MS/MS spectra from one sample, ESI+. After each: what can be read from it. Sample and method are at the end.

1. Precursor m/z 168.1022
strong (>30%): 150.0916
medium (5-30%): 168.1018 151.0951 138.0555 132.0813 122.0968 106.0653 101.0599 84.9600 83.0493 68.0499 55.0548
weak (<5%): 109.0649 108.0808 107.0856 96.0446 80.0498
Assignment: C9H14NO2+; most likely C9H13NO2 as [M+H]+. No structure assigned. Observed at 3.5 min.
Possible structures for C9H13NO2 [M+H]+ (probability): 5-pyrrol-1-ylpentanoic acid, O=C(O)CCCCn1cccc1, p=0.45; 3-methyl-4-(1H-pyrrol-2-yl)butanoic acid, CC(CC(=O)O)Cc1ccc[nH]1, p=0.07; 3-methyl-4-(1H-pyrrol-3-yl)butanoic acid, CC(CC(=O)O)Cc1cc[nH]c1, p=0.05; 3-methyl-4-pyrrol-1-ylbutanoic acid, CC(CC(=O)O)Cn1cccc1, p=0.04; none of these, p=0.39
Peak assignments: 55.0548 C4H7+; 68.0499 C4H6N+; 80.0498 C5H6N+ (C4H8O2 lost); 83.0493 C5H7O+ (C4H7NO lost); 101.0599 C5H9O2+ (C4H5N lost); 106.0653 C7H8N+ (C2H6O2 lost); 107.0856 C8H11+ (CH3NO2 lost); 108.0808 C7H10N+ (C2H4O2 lost); 109.0649 C7H9O+ (C2H5NO lost); 122.0968 C8H12N+ (CH2O2 lost); 132.0813 C9H10N+ (2 H2O lost); 138.0555 C7H8NO2+ (C2H6 lost); 150.0916 C9H12NO+ (H2O lost); 168.1018 C9H14NO2+ (precursor)

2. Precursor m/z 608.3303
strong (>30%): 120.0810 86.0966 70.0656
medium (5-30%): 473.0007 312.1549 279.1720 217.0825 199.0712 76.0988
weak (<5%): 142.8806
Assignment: C29H46N5O9+; most likely C29H45N5O9 as [M+H]+. No structure assigned. Observed at 3.6 min.
Peak assignments: 70.0656 C4H8N+; 86.0966 C5H12N+; 120.0810 C8H10N+; 199.0712 C8H11N2O4+; 217.0825 C8H13N2O5+; 312.1549 C14H22N3O5+

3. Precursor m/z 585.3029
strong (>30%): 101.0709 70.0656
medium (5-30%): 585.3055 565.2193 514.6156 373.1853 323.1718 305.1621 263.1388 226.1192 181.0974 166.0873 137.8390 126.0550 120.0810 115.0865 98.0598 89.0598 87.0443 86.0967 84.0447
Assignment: C29H41N6O7+; most likely C29H40N6O7 as [M+H]+. No structure assigned. Observed at 3.6 min.
Possible structures for C29H40N6O7 [M+H]+ (probability): NC(=O)CCC(NC(=O)C1CCCN1C(=O)C1CCCN1)C(=O)N1CCCC1C(=O)NC(Cc1ccccc1)C(=O)O (in silico), p=0.22; none of these, p=0.78
Peak assignments: 70.0656 C4H8N+; 84.0447 C4H6NO+; 86.0967 C5H12N+; 87.0443 C4H7O2+; 98.0598 C5H8NO+; 101.0709 C4H9N2O+; 115.0865 C5H11N2O+; 120.0810 C8H10N+; 126.0550 C6H8NO2+; 166.0873 C9H12NO2+; 181.0974 C9H13N2O2+; 226.1192 C10H16N3O3+; 263.1388 C14H19N2O3+; 305.1621 C15H21N4O3+; 323.1718 C15H23N4O4+; 585.3055 C29H41N6O7+ (precursor)

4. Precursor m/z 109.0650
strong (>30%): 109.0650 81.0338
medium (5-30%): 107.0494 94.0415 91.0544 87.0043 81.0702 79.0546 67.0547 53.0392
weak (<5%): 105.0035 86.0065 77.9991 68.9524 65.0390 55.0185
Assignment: C7H9O+; most likely C7H8O as [M+H]+. No structure assigned. Observed at 3.8 min.
Possible structures for C7H8O [M+H]+ (probability): 2-Allylfuran, C=CCc1ccco1, p=0.06; 3-prop-2-enylfuran, C=CCc1ccoc1, p=0.04; none of these, p=0.90
Peak assignments: 53.0392 C4H5+ (C3H4O lost); 55.0185 C3H3O+ (C4H6 lost); 65.0390 C5H5+ (C2H4O lost); 67.0547 C5H7+ (C2H2O lost); 79.0546 C6H7+ (CH2O lost); 81.0338 C5H5O+ (C2H4 lost); 81.0702 C6H9+ (CO lost); 91.0544 C7H7+ (H2O lost); 94.0415 C6H6O+•; 109.0650 C7H9O+ (precursor)

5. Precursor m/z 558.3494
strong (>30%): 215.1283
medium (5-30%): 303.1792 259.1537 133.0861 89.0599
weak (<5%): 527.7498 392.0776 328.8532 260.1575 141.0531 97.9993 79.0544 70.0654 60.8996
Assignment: C25H52NO12+; most likely C25H48O12 as [M+NH4]+. No structure assigned. Observed at 4.0 min.
Possible structures for C25H48O12 [M+NH4]+ (probability): O=C(O)CCCCCCCC(=O)OCCOCCOCCOCCOCCOCCOCCOCCO (in silico), p=0.13; O=C(CCCCCCCC(=O)OCCOCCOCCOCCO)OCCOCCOCCOCCO (in silico), p=0.09; none of these, p=0.78
Peak assignments: 89.0599 C4H9O2+; 133.0861 C6H13O3+; 215.1283 C11H19O4+; 259.1537 C13H23O5+

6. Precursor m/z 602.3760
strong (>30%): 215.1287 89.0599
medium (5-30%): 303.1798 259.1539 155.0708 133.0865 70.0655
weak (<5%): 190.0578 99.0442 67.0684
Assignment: C27H56NO13+; most likely C27H52O13 as [M+NH4]+. No structure assigned. Observed at 4.1 min.
Possible structures for C27H52O13 [M+NH4]+ (probability): O=C(O)CCCCCCCC(=O)OCCOCCOCCOCCOCCOCCOCCOCCOCCO (in silico), p=0.15; O=C(CCCCCCCC(=O)OCCOCCOCCOCCOCCO)OCCOCCOCCOCCO (in silico), p=0.07; none of these, p=0.78
Peak assignments: 89.0599 C4H9O2+; 99.0442 C5H7O2+; 133.0865 C6H13O3+; 155.0708 C8H11O3+; 215.1287 C11H19O4+; 259.1539 C13H23O5+; 303.1798 C15H27O6+

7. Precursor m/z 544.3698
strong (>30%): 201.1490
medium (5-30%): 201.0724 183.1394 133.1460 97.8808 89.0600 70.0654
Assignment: C25H54NO11+; most likely C25H50O11 as [M+NH4]+. No structure assigned. Observed at 4.1 min.
Possible structures for C25H50O11 [M+NH4]+ (probability): O=C(CCCCCCCCO)OCCOCCOCCOCCOCCOCCOCCOCCO (in silico), p=0.19; none of these, p=0.81
Peak assignments: 89.0600 C4H9O2+; 201.1490 C11H21O3+

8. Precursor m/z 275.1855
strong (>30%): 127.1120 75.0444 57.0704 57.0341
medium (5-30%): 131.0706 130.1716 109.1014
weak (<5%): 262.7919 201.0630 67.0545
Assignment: Ion formula C14H27O5+; adduct and structure open. Observed at 4.2 min.
Possible structures for C14H28O6 [M+H-H2O]+ (probability): [3-(2,3-dihydroxypropoxy)-2-hydroxypropyl] octanoate, CCCCCCCC(=O)OCC(O)COCC(O)CO, p=0.30; [1-(2,3-dihydroxypropoxy)-3-hydroxypropan-2-yl] octanoate, CCCCCCCC(=O)OC(CO)COCC(O)CO, p=0.05; none of these, p=0.65
Peak assignments: 57.0341 C3H5O+; 57.0704 C4H9+; 67.0545 C5H7+; 75.0444 C3H7O2+; 109.1014 C8H13+; 127.1120 C8H15O+; 131.0706 C6H11O3+

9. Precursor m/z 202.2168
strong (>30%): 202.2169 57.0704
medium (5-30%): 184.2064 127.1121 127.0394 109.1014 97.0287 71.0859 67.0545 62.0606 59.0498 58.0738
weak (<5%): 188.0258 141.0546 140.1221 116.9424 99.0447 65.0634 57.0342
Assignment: Ion formula C12H28NO+; adduct and structure open. Observed at 4.3 min.
Peak assignments: 57.0342 C3H5O+; 57.0704 C4H9+; 59.0498 C3H7O+; 62.0606 C2H8NO+; 67.0545 C5H7+; 71.0859 C5H11+; 109.1014 C8H13+ (C4H15NO lost); 184.2064 C12H26N+ (H2O lost); 202.2169 C12H28NO+ (precursor)

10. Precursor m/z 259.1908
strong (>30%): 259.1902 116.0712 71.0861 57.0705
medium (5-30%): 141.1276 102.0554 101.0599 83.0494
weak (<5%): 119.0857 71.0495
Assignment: Ion formula C14H27O4+; adduct and structure open. Observed at 4.4 min.
Peak assignments: 57.0705 C4H9+; 71.0495 C4H7O+; 71.0861 C5H11+; 83.0494 C5H7O+; 101.0599 C5H9O2+; 119.0857 C9H11+; 141.1276 C9H17O+; 259.1902 C14H27O4+ (precursor)

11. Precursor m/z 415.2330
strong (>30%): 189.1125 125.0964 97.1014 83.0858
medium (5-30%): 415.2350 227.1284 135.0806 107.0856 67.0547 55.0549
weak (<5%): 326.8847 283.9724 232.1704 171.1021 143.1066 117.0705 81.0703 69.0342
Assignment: Ion formula C21H35O8+; adduct and structure open. Observed at 4.6 min.
Peak assignments: 55.0549 C4H7+; 67.0547 C5H7+; 69.0342 C4H5O+; 83.0858 C6H11+; 97.1014 C7H13+; 107.0856 C8H11+; 125.0964 C8H13O+; 135.0806 C9H11O+; 143.1066 C8H15O2+; 171.1021 C9H15O3+; 189.1125 C9H17O4+; 227.1284 C12H19O4+; 415.2350 C21H35O8+ (precursor)

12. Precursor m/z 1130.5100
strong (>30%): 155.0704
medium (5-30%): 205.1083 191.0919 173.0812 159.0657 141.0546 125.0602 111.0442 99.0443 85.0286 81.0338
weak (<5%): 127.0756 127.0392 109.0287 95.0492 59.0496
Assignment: Ion formula C46H84NO30+; adduct and structure open. This ion alone may not settle the call. Observed at 4.6 min.
Peak assignments: 81.0338 C5H5O+; 85.0286 C4H5O2+; 95.0492 C6H7O+; 99.0443 C5H7O2+; 109.0287 C6H5O2+; 111.0442 C6H7O2+; 125.0602 C7H9O2+; 127.0756 C7H11O2+; 141.0546 C7H9O3+; 155.0704 C8H11O3+; 159.0657 C7H11O4+; 173.0812 C8H13O4+; 191.0919 C8H15O5+

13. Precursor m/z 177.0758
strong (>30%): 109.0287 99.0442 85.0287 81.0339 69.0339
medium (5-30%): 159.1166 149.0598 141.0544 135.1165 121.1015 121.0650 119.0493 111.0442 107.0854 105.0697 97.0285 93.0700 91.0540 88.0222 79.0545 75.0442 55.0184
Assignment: Ion formula C7H13O5+; adduct and structure open. Observed at 4.6 min.
Possible structures (probability): 4-methoxy-6,8-dioxabicyclo[3.2.1]octane-2,3-diol, COC1C2OCC(O2)C(O)C1O as [M+H]+, p=0.20; 2-methoxy-6,8-dioxabicyclo[3.2.1]octane-3,4-diol, COC1C2COC(O2)C(O)C1O as [M+H]+, p=0.04; 3-methoxy-6,8-dioxabicyclo[3.2.1]octane-2,4-diol, COC1C(O)C2COC(O2)C1O as [M+H]+, p=0.04; 6-O-Methyl-galactopyranose, COCC1OC(O)C(O)C(O)C1O as [M+H-H2O]+, p=0.04; 5-methoxy-7-oxabicyclo[4.1.0]heptane-2,3,4-triol, COC1C(O)C(O)C(O)C2OC12 as [M+H]+, p=0.04; none of these, p=0.64
Peak assignments: 55.0184 C3H3O+; 69.0339 C4H5O+; 75.0442 C3H7O2+; 79.0545 C6H7+ (CH6O5 lost); 81.0339 C5H5O+ (C2H8O4 lost); 85.0287 C4H5O2+ (C3H8O3 lost); 97.0285 C5H5O2+ (C2H8O3 lost); 99.0442 C5H7O2+ (C2H6O3 lost); 109.0287 C6H5O2+ (CH8O3 lost); 111.0442 C6H7O2+ (CH6O3 lost); 141.0544 C7H9O3+ (2 H2O lost)

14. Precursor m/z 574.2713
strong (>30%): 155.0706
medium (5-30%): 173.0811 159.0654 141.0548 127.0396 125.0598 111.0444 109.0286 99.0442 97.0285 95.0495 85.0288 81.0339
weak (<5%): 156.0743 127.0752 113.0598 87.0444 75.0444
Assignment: C23H44NO15+; most likely C23H40O15 as [M+NH4]+. No structure assigned. Observed at 4.7 min.
Peak assignments: 75.0444 C3H7O2+; 81.0339 C5H5O+; 85.0288 C4H5O2+; 87.0444 C4H7O2+; 95.0495 C6H7O+; 97.0285 C5H5O2+; 99.0442 C5H7O2+; 109.0286 C6H5O2+; 111.0444 C6H7O2+; 113.0598 C6H9O2+; 125.0598 C7H9O2+; 127.0396 C6H7O3+; 127.0752 C7H11O2+; 141.0548 C7H9O3+; 155.0706 C8H11O3+; 159.0654 C7H11O4+; 173.0811 C8H13O4+

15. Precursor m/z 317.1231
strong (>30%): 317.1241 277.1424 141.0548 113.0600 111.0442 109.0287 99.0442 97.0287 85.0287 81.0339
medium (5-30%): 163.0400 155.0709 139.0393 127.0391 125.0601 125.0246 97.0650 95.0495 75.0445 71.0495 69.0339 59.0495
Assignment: Best ion formula, uncertain: C14H21O8+. Observed at 4.8 min.
Peak assignments: 59.0495 C3H7O+; 69.0339 C4H5O+; 71.0495 C4H7O+; 75.0445 C3H7O2+; 81.0339 C5H5O+; 85.0287 C4H5O2+; 95.0495 C6H7O+; 97.0287 C5H5O2+; 97.0650 C6H9O+; 99.0442 C5H7O2+; 109.0287 C6H5O2+; 111.0442 C6H7O2+; 113.0600 C6H9O2+; 125.0601 C7H9O2+; 127.0391 C6H7O3+; 139.0393 C7H7O3+; 141.0548 C7H9O3+; 155.0709 C8H11O3+; 163.0400 C9H7O3+; 317.1241 C14H21O8+ (precursor)

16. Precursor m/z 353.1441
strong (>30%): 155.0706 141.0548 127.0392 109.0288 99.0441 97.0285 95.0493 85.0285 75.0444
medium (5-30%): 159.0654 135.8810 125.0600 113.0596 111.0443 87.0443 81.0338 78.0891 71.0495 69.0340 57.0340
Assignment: Ion formula C14H25O10+; adduct and structure open. Observed at 5.0 min.
Peak assignments: 57.0340 C3H5O+; 69.0340 C4H5O+; 71.0495 C4H7O+; 75.0444 C3H7O2+; 81.0338 C5H5O+; 85.0285 C4H5O2+; 87.0443 C4H7O2+; 95.0493 C6H7O+; 97.0285 C5H5O2+; 99.0441 C5H7O2+; 109.0288 C6H5O2+; 111.0443 C6H7O2+; 113.0596 C6H9O2+; 125.0600 C7H9O2+; 127.0392 C6H7O3+; 141.0548 C7H9O3+; 155.0706 C8H11O3+; 159.0654 C7H11O4+

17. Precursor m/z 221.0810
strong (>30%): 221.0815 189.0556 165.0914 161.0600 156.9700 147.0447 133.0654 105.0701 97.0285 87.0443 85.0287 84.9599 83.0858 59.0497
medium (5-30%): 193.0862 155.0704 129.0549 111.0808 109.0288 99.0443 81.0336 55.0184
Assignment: Ion formula C12H13O4+; adduct and structure open. Observed at 5.0 min.
Peak assignments: 55.0184 C3H3O+; 59.0497 C3H7O+; 81.0336 C5H5O+; 85.0287 C4H5O2+; 87.0443 C4H7O2+; 97.0285 C5H5O2+; 99.0443 C5H7O2+; 105.0701 C8H9+; 109.0288 C6H5O2+; 129.0549 C6H9O3+ (C6H4O lost); 133.0654 C9H9O+ (C3H4O3 lost); 147.0447 C9H7O2+ (C3H6O2 lost); 155.0704 C8H11O3+ (C4H2O lost); 161.0600 C10H9O2+ (C2H4O2 lost); 165.0914 C10H13O2+ (C2O2 lost); 189.0556 C11H9O3+ (CH4O lost); 193.0862 C11H13O3+ (CO lost); 221.0815 C12H13O4+ (precursor)

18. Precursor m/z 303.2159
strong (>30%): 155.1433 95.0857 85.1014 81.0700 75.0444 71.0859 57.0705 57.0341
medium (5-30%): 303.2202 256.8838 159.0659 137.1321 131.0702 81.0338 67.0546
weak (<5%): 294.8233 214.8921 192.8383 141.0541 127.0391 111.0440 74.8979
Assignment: Ion formula C16H31O5+; adduct and structure open. Observed at 5.2 min.
Possible structures for C16H32O6 [M+H-H2O]+ (probability): [3-(2,3-dihydroxypropoxy)-2-hydroxypropyl] decanoate, CCCCCCCCCC(=O)OCC(O)COCC(O)CO, p=0.13; none of these, p=0.87
Peak assignments: 57.0341 C3H5O+; 57.0705 C4H9+; 67.0546 C5H7+; 71.0859 C5H11+; 75.0444 C3H7O2+; 81.0338 C5H5O+; 81.0700 C6H9+; 85.1014 C6H13+; 95.0857 C7H11+; 111.0440 C6H7O2+; 131.0702 C6H11O3+; 137.1321 C10H17+; 141.0541 C7H9O3+; 155.1433 C10H19O+; 159.0659 C7H11O4+; 303.2202 C16H31O5+ (precursor)

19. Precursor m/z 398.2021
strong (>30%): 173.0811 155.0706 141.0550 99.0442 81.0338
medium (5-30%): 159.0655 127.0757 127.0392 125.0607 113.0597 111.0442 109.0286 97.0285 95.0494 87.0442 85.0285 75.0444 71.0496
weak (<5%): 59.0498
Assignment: C16H32NO10+; most likely C16H28O10 as [M+NH4]+. No structure assigned. Observed at 5.4 min.
Peak assignments: 71.0496 C4H7O+; 75.0444 C3H7O2+; 81.0338 C5H5O+; 85.0285 C4H5O2+; 87.0442 C4H7O2+; 95.0494 C6H7O+; 97.0285 C5H5O2+; 99.0442 C5H7O2+; 109.0286 C6H5O2+; 111.0442 C6H7O2+; 113.0597 C6H9O2+; 125.0607 C7H9O2+; 127.0392 C6H7O3+; 127.0757 C7H11O2+; 141.0550 C7H9O3+; 155.0706 C8H11O3+; 159.0655 C7H11O4+; 173.0811 C8H13O4+

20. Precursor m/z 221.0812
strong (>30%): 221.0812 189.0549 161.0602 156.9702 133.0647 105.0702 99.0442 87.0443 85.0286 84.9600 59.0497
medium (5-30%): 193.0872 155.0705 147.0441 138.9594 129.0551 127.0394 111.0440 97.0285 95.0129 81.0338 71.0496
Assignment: Ion formula C12H13O4+; adduct and structure open. Observed at 5.5 min.
Peak assignments: 59.0497 C3H7O+; 71.0496 C4H7O+; 81.0338 C5H5O+; 85.0286 C4H5O2+; 87.0443 C4H7O2+; 95.0129 C5H3O2+; 97.0285 C5H5O2+; 99.0442 C5H7O2+; 105.0702 C8H9+; 111.0440 C6H7O2+; 127.0394 C6H7O3+ (C6H6O lost); 129.0551 C6H9O3+ (C6H4O lost); 133.0647 C9H9O+ (C3H4O3 lost); 147.0441 C9H7O2+ (C3H6O2 lost); 155.0705 C8H11O3+ (C4H2O lost); 161.0602 C10H9O2+ (C2H4O2 lost); 189.0549 C11H9O3+ (CH4O lost); 221.0812 C12H13O4+ (precursor)

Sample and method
Organism: Homo sapiens
Instrument: Q Exactive
Material: saliva
Time: 12:00 h
Extract: 80% methanol
Project: SEED - Saliva Dataset
Repository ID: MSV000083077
